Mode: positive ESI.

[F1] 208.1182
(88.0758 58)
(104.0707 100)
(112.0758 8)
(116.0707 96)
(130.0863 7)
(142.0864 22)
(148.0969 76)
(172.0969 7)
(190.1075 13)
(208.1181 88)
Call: C8H18NO5+; most likely C8H17NO5 as [M+H]+. No structure assigned. Likely class: Carboxylic acids and derivatives. Retention 0.8 min.
Annotated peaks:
88.0758 C4H10NO+
104.0707 C4H10NO2+
112.0758 C6H10NO+ (C2H8O4 lost)
116.0707 C5H10NO2+ (C3H8O3 lost)
130.0863 C6H12NO2+ (C2H6O3 lost)
142.0864 C7H12NO2+ (CH6O3 lost)
148.0969 C6H14NO3+ (C2H4O2 lost)
172.0969 C8H14NO3+ (2 H2O lost)
190.1075 C8H16NO4+ (H2O lost)
208.1181 C8H18NO5+ precursor

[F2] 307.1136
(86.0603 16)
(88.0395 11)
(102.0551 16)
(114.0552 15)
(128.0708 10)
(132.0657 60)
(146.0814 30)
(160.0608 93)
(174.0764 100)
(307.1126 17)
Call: C11H19N2O8+; most likely C11H18N2O8 as [M+H]+. No structure assigned. Likely class: Carboxylic acids and derivatives. Retention 0.9 min.
Annotated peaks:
86.0603 C4H8NO+
88.0395 C3H6NO2+
102.0551 C4H8NO2+
114.0552 C5H8NO2+
128.0708 C6H10NO2+
132.0657 C5H10NO3+
146.0814 C6H12NO3+
160.0608 C6H10NO4+
174.0764 C7H12NO4+
307.1126 C11H19N2O8+ precursor
Chance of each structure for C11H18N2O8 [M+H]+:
CC(C(=O)O)N(CCN(CC(=O)O)CC(=O)O)CC(=O)O 14%
COC(=O)CN(CCN(CC(=O)O)CC(=O)O)CC(=O)O (in silico) 4%
CC(CN(CC(=O)O)CC(=O)O)N(CC(=O)O)CC(=O)O 3%
other 79%

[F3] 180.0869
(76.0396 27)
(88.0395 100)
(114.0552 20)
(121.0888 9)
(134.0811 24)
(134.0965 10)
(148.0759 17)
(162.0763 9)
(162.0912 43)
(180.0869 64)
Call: C6H14NO5+; most likely C6H13NO5 as [M+H]+. No structure assigned. Retention 0.6 min.
Annotated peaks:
76.0396 C2H6NO2+
88.0395 C3H6NO2+ (C3H8O3 lost)
114.0552 C5H8NO2+ (CH6O3 lost)
134.0811 C5H12NO3+ (CH2O2 lost)
162.0763 C6H12NO4+ (H2O lost)
180.0869 C6H14NO5+ precursor
Chance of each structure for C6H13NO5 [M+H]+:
Tricine, O=C(O)CNC(CO)(CO)CO 24%
other 76%

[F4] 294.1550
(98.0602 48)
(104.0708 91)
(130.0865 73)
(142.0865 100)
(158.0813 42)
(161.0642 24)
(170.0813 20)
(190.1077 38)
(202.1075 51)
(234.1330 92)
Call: Ion formula C12H24NO7+; adduct and structure open. Likely class: Carboxylic acids and derivatives. Retention 0.7 min.
Annotated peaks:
98.0602 C5H8NO+
104.0708 C4H10NO2+
130.0865 C6H12NO2+
142.0865 C7H12NO2+
158.0813 C7H12NO3+
190.1077 C8H16NO4+
202.1075 C9H16NO4+ (C3H8O3 lost)
234.1330 C10H20NO5+ (C2H4O2 lost)

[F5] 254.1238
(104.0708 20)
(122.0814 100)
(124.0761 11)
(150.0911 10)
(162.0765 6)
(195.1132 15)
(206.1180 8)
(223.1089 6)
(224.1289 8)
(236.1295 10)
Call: Ion formula C9H20NO7+; adduct and structure open. This ion alone may not settle the call. Retention 0.6 min.
Annotated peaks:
104.0708 C4H10NO2+
122.0814 C4H12NO3+
124.0761 C7H10NO+
162.0765 C6H12NO4+ (C3H8O3 lost)

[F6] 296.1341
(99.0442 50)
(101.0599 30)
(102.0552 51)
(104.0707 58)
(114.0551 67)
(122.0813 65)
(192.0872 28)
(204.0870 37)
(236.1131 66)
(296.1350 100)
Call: Ion formula C11H22NO8+; adduct and structure open. Retention 0.9 min.
Annotated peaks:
99.0442 C5H7O2+
101.0599 C5H9O2+
102.0552 C4H8NO2+
104.0707 C4H10NO2+
114.0551 C5H8NO2+
122.0813 C4H12NO3+
192.0872 C7H14NO5+
204.0870 C8H14NO5+ (C3H8O3 lost)
236.1131 C9H18NO6+ (C2H4O2 lost)
296.1350 C11H22NO8+ precursor

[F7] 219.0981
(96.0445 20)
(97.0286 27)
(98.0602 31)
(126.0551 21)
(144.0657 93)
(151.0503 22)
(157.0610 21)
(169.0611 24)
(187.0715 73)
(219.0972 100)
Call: C8H15N2O5+; most likely C8H14N2O5 as [M+H]+. No structure assigned. Retention 0.9 min.
Annotated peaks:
96.0445 C5H6NO+
97.0286 C5H5O2+
98.0602 C5H8NO+
126.0551 C6H8NO2+ (C2H7NO3 lost)
144.0657 C6H10NO3+ (C2H5NO2 lost)
151.0503 C7H7N2O2+ (CH8O3 lost)
157.0610 C6H9N2O3+ (C2H6O2 lost)
169.0611 C7H9N2O3+ (CH6O2 lost)
187.0715 C7H11N2O4+ (CH4O lost)
219.0972 C8H15N2O5+ precursor

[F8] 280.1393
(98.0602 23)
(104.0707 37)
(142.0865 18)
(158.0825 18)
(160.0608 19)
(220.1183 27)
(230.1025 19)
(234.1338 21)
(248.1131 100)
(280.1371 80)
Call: Unknown. Retention 0.9 min.

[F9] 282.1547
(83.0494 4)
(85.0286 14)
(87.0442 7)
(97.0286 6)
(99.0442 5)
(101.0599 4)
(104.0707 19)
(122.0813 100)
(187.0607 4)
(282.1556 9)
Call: Best ion formula, uncertain: C11H24NO7+. Retention 0.9 min.
Annotated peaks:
83.0494 C5H7O+
85.0286 C4H5O2+
87.0442 C4H7O2+
97.0286 C5H5O2+
99.0442 C5H7O2+
101.0599 C5H9O2+
104.0707 C4H10NO2+
122.0813 C4H12NO3+
282.1556 C11H24NO7+ precursor

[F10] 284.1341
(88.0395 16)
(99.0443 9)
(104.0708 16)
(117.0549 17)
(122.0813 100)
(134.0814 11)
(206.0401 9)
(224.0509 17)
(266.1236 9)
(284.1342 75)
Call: C10H22NO8+; most likely C10H21NO8 as [M+H]+. No structure assigned. Retention 0.6 min.
Annotated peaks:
88.0395 C3H6NO2+
99.0443 C5H7O2+
104.0708 C4H10NO2+
117.0549 C5H9O3+
122.0813 C4H12NO3+
134.0814 C5H12NO3+
266.1236 C10H20NO7+ (H2O lost)
284.1342 C10H22NO8+ precursor

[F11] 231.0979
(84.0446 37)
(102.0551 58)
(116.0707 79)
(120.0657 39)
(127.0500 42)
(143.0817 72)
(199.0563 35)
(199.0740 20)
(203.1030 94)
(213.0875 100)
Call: Ion formula C9H15N2O5+; adduct and structure open. Retention 0.9 min.
Annotated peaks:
84.0446 C4H6NO+
102.0551 C4H8NO2+
116.0707 C5H10NO2+
120.0657 C4H10NO3+
127.0500 C5H7N2O2+
143.0817 C6H11N2O2+ (C3H4O3 lost)
203.1030 C8H15N2O4+ (CO lost)
213.0875 C9H13N2O4+ (H2O lost)
Chance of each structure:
Glu-Thr, CC(O)C(NC(=O)C(N)CCC(=O)O)C(=O)O as [M+H-H2O]+ 4%
CC(O)C(NC(=O)C1CCC(=O)N1)C(=O)O as [M+H]+ 4%
gamma-glutamylthreonine, CC(O)C(NC(=O)CCC(N)C(=O)O)C(=O)O as [M+H-H2O]+ 3%
other 89%

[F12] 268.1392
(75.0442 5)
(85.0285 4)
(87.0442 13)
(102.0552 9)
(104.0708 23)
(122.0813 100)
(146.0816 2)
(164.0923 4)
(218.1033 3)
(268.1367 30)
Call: Ion formula C10H22NO7+; adduct and structure open. Retention 0.8 min.
Annotated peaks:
75.0442 C3H7O2+
85.0285 C4H5O2+
87.0442 C4H7O2+
102.0552 C4H8NO2+
104.0708 C4H10NO2+
122.0813 C4H12NO3+
164.0923 C6H14NO4+
268.1367 C10H22NO7+ precursor

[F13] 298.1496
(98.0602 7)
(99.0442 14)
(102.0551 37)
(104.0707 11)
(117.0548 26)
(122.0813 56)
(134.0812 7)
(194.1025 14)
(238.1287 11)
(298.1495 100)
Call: Best ion formula, uncertain: C11H24NO8+. Retention 0.8 min.
Annotated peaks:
98.0602 C5H8NO+
99.0442 C5H7O2+
102.0551 C4H8NO2+
104.0707 C4H10NO2+
117.0548 C5H9O3+
122.0813 C4H12NO3+
134.0812 C5H12NO3+
194.1025 C7H16NO5+
238.1287 C9H20NO6+ (C2H4O2 lost)
298.1495 C11H24NO8+ precursor

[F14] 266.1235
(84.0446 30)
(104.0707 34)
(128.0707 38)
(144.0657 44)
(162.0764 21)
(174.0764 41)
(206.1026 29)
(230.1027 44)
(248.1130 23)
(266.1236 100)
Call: C10H20NO7+; most likely C10H19NO7 as [M+H]+. No structure assigned. Retention 0.8 min.
Annotated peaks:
84.0446 C4H6NO+
104.0707 C4H10NO2+
128.0707 C6H10NO2+
144.0657 C6H10NO3+
162.0764 C6H12NO4+
174.0764 C7H12NO4+ (C3H8O3 lost)
206.1026 C8H16NO5+ (C2H4O2 lost)
230.1027 C10H16NO5+ (2 H2O lost)
248.1130 C10H18NO6+ (H2O lost)
266.1236 C10H20NO7+ precursor

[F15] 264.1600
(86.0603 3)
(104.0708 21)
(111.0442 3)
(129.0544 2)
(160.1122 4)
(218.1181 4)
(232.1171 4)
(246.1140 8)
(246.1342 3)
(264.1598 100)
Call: Ion formula C15H22NO3+; adduct and structure open. Retention 0.7 min.
Annotated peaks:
86.0603 C4H8NO+
104.0708 C4H10NO2+
111.0442 C6H7O2+
129.0544 C6H9O3+
160.1122 C11H14N+
218.1181 C13H16NO2+ (C2H6O lost)
264.1598 C15H22NO3+ precursor

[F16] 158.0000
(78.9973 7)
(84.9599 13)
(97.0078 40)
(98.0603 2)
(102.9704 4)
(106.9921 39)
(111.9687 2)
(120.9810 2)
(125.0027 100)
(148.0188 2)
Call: Not annotated. Retention 0.8 min.

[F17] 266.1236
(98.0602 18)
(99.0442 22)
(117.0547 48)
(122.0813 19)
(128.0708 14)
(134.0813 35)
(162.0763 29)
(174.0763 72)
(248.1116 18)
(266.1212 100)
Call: No annotation. Retention 0.7 min.

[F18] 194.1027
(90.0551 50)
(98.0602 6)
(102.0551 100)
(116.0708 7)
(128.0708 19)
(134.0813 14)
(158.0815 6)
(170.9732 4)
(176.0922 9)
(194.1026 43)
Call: Ion formula C7H16NO5+; adduct and structure open. Likely class: Carboxylic acids and derivatives. Retention 0.8 min.
Annotated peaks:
90.0551 C3H8NO2+
98.0602 C5H8NO+ (C2H8O4 lost)
102.0551 C4H8NO2+ (C3H8O3 lost)
116.0708 C5H10NO2+ (C2H6O3 lost)
128.0708 C6H10NO2+ (CH6O3 lost)
134.0813 C5H12NO3+ (C2H4O2 lost)
158.0815 C7H12NO3+ (2 H2O lost)
176.0922 C7H14NO4+ (H2O lost)
194.1026 C7H16NO5+ precursor

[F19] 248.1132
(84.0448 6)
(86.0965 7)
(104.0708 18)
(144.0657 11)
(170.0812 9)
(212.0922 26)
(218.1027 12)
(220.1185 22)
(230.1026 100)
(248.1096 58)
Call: No annotation. Retention 0.9 min.

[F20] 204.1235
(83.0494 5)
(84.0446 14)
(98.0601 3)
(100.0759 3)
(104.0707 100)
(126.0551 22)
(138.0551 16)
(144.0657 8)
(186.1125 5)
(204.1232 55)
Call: Ion formula C9H18NO4+; adduct and structure open. Retention 0.9 min.
Annotated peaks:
83.0494 C5H7O+
84.0446 C4H6NO+
104.0707 C4H10NO2+
126.0551 C6H8NO2+ (C3H10O2 lost)
138.0551 C7H8NO2+ (C2H10O2 lost)
144.0657 C6H10NO3+ (C3H8O lost)
186.1125 C9H16NO3+ (H2O lost)
204.1232 C9H18NO4+ precursor

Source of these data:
Source given for the study: environmental samples
Acquired on: Q Exactive
Setting: coral reef, Moorea
Extract: solid-phase extraction (PPL)
Material: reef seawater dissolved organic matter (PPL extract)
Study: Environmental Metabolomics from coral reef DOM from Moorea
